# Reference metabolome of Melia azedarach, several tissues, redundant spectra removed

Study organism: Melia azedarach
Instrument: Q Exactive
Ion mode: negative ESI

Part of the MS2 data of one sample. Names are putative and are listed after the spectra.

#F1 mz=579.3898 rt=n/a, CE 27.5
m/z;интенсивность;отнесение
59.014;100;C2H3O2-
61.988;46;
63.993;10;
80.965;9;
82.961;8;
94.981;4;
169.123;6;C10H17O2-
373.274;3;
487.343;11;C30H47O5-
#F2 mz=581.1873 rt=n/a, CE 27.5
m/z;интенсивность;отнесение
59.014;7;C2H3O2-
121.030;4;C7H5O2-
122.037;5;
149.024;27;C8H5O3-
150.032;38;C8H6O3-•
152.012;5;
163.040;4;
164.048;17;C9H8O3-•
165.056;43;C9H9O3-
179.071;6;C10H11O3-
180.043;5;
193.014;12;C9H5O5-
195.066;29;C10H11O4-
208.038;32;C10H8O5-•
223.061;100;C11H11O5-
389.160;4;
419.134;16;
#F3 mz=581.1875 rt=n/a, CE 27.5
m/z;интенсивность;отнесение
59.014;6;C2H3O2-
121.030;5;C7H5O2-
122.037;4;
149.024;28;C8H5O3-
150.032;36;C8H6O3-•
152.012;5;
155.035;3;
163.040;5;C9H7O3-
164.048;18;C9H8O3-•
165.056;43;C9H9O3-
179.071;7;C10H11O3-
180.043;4;
193.014;14;C9H5O5-
195.066;30;C10H11O4-
208.038;31;C10H8O5-•
223.061;100;C11H11O5-
389.161;4;
419.134;17;
#F4 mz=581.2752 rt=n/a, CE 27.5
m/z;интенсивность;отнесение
59.014;14;C2H3O2-
61.988;2;
99.045;36;C5H7O2-
121.029;4;C7H5O2-
145.066;4;C10H9O-
224.084;2;
225.091;3;
227.108;2;
239.107;2;
295.154;5;
413.233;10;
439.212;13;
495.275;5;C30H39O6-
521.254;27;
539.265;60;C31H39O8-
540.269;4;
563.263;4;
581.275;100;precursor
#F5 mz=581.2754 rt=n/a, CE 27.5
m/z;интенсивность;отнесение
59.015;16;C2H3O2-
99.046;40;C5H7O2-
121.031;2;
145.066;4;C10H9O-
227.107;5;
295.154;3;
413.233;9;
439.210;4;
495.280;3;
521.254;5;
539.265;71;C31H39O8-
540.268;4;
581.275;100;precursor
#F6 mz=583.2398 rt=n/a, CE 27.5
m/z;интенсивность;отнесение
125.024;4;C6H5O3-
137.024;12;C7H5O3-
138.032;5;
139.040;6;C7H7O3-
151.040;5;C8H7O3-
152.048;4;
177.056;4;
180.043;4;
181.051;8;C9H9O4-
194.059;4;
195.066;16;C10H11O4-
209.082;4;
361.129;4;C19H21O7-
391.140;10;C20H23O8-
406.163;16;
421.187;100;C22H29O8-
422.190;5;
#F7 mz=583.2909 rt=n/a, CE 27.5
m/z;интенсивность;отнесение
59.014;12;C2H3O2-
69.035;4;C4H5O-
71.014;8;C3H3O2-
71.050;3;
97.066;4;C6H9O-
99.045;100;C5H7O2-
113.061;4;
141.092;3;
325.217;9;
383.224;4;
415.249;57;
416.251;4;
457.257;3;
497.290;23;
583.291;38;precursor
#F8 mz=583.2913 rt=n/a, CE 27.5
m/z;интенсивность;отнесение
59.014;12;C2H3O2-
69.035;4;
71.014;9;C3H3O2-
71.050;3;
97.066;5;C6H9O-
99.045;100;C5H7O2-
113.061;4;C6H9O2-
141.092;3;
325.217;8;
383.223;3;
415.249;54;C25H35O5-
457.258;4;
497.291;25;C30H41O6-
541.280;21;C31H41O8-
583.291;38;precursor
#F9 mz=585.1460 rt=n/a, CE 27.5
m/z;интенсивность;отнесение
57.034;13;C3H5O-
59.014;7;C2H3O2-
71.014;4;
85.029;100;C4H5O2-
96.960;4;
111.009;3;
119.050;8;C8H7O-
129.020;11;C5H5O4-
147.030;27;C5H7O5-
161.024;4;C9H5O3-
191.020;35;C6H7O7-
199.007;4;
#F10 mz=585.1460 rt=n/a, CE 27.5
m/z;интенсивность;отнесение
57.034;13;C3H5O-
59.014;7;C2H3O2-
71.014;4;
85.029;100;C4H5O2-
96.960;4;
111.009;3;
119.050;8;C8H7O-
129.020;11;C5H5O4-
147.030;27;C5H7O5-
161.024;4;C9H5O3-
191.020;35;C6H7O7-
199.007;4;
#F11 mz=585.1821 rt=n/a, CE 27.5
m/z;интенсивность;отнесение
57.034;14;C3H5O-
59.014;8;C2H3O2-
71.014;5;C3H3O2-
75.009;4;
83.014;4;
85.029;100;C4H5O2-
96.960;15;
101.024;3;
111.009;6;C5H3O3-
121.029;7;C7H5O2-
129.019;9;C5H5O4-
139.076;4;
147.030;23;C5H7O5-
191.020;40;C6H7O7-
271.119;7;C13H19O6-
313.056;30;C13H13O9-
#F12 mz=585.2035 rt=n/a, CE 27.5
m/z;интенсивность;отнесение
59.014;17;C2H3O2-
71.014;8;C3H3O2-
85.030;12;C4H5O2-
89.024;10;C3H5O3-
101.024;7;C4H5O3-
103.040;18;C4H7O3-
113.025;4;
119.035;4;C4H7O4-
265.093;100;C10H17O8-
#F13 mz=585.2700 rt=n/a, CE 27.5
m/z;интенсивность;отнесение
59.014;12;C2H3O2-
85.029;75;C4H5O2-
413.234;3;C25H33O5-
525.249;11;C30H37O8-
543.259;25;
585.270;100;precursor
#F14 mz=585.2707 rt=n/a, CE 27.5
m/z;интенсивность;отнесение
59.014;23;C2H3O2-
61.988;6;
85.030;89;C4H5O2-
99.045;21;C5H7O2-
123.045;3;
147.045;4;C9H7O2-
413.233;6;
443.244;4;
525.260;4;
525.279;4;
543.258;48;
544.269;3;
585.270;100;precursor
#F15 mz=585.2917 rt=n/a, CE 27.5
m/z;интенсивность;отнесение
59.014;69;C2H3O2-
61.988;6;
71.014;38;C3H3O2-
73.029;5;C3H5O2-
85.029;12;C4H5O2-
87.009;17;C3H3O3-
89.024;34;C3H5O3-
95.014;3;
101.024;28;C4H5O3-
113.025;16;C5H5O3-
119.035;16;C4H7O4-
129.019;4;
134.037;4;
143.035;3;
161.046;12;C6H9O5-
179.056;10;C6H11O6-
193.050;6;C10H9O4-
315.196;5;
333.206;3;
363.219;5;C21H31O5-
525.270;100;C27H41O10-
526.275;7;
#F16 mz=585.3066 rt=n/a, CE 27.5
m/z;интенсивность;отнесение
59.014;42;C2H3O2-
99.045;58;C5H7O2-
101.061;100;C5H9O2-
121.029;11;C7H5O2-
147.045;21;C9H7O2-
441.228;25;C26H33O6-
525.285;61;
526.284;3;
543.295;10;
#F17 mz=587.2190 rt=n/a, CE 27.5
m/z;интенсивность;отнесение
59.014;18;C2H3O2-
71.014;9;C3H3O2-
85.029;11;C4H5O2-
89.024;10;C3H5O3-
101.024;7;C4H5O3-
103.040;21;C4H7O3-
113.025;4;
119.035;4;C4H7O4-
265.093;100;C10H17O8-
#F18 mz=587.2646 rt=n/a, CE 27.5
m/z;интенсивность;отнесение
59.014;15;C2H3O2-
147.045;100;C9H7O2-
587.265;7;precursor

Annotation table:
F1 (579.3898): Composition C33H55O8-; not identified further.
F2 (581.1873): Ion C27H33O14-, likely [M-H]- of C27H34O14; structure open.
F3 (581.1875): Ion C27H33O14-, likely [M-H]- of C27H34O14; structure open.
F4 (581.2752): Composition C33H41O9-; not identified further.
F5 (581.2754): Ion C33H41O9-, likely [M-H]- of C33H42O9; structure open.
F6 (583.2398): Ion C28H39O13-, likely [M-H]- of C28H40O13; structure open.
F7 (583.2909): Ion C33H43O9-, likely [M-H]- of C33H44O9; structure open.
F8 (583.2913): Ion C33H43O9-, likely [M-H]- of C33H44O9; structure open.
F9 (585.1460): Ion C25H29O16-, likely [M-H]- of C25H30O16; structure open.
F10 (585.1460): Ion C25H29O16-, likely [M-H]- of C25H30O16; structure open.
F11 (585.1821): Ion C26H33O15-, likely [M-H]- of C26H34O15; structure open.
F12 (585.2035): Precursor ion composition C23H37O17-; no structure assigned.
F13 (585.2700): Composition C32H41O10-; not identified further.
F14 (585.2707): Ion C32H41O10-, likely [M-H]- of C32H42O10; structure open.
F15 (585.2917): Composition C29H45O12-; not identified further.
F16 (585.3066): Composition C33H45O9-; not identified further.
F17 (587.2190): Ion formula probably C23H39O17-.
F18 (587.2646): Ion C35H39O8-, likely [M-H]- of C35H40O8; structure open.
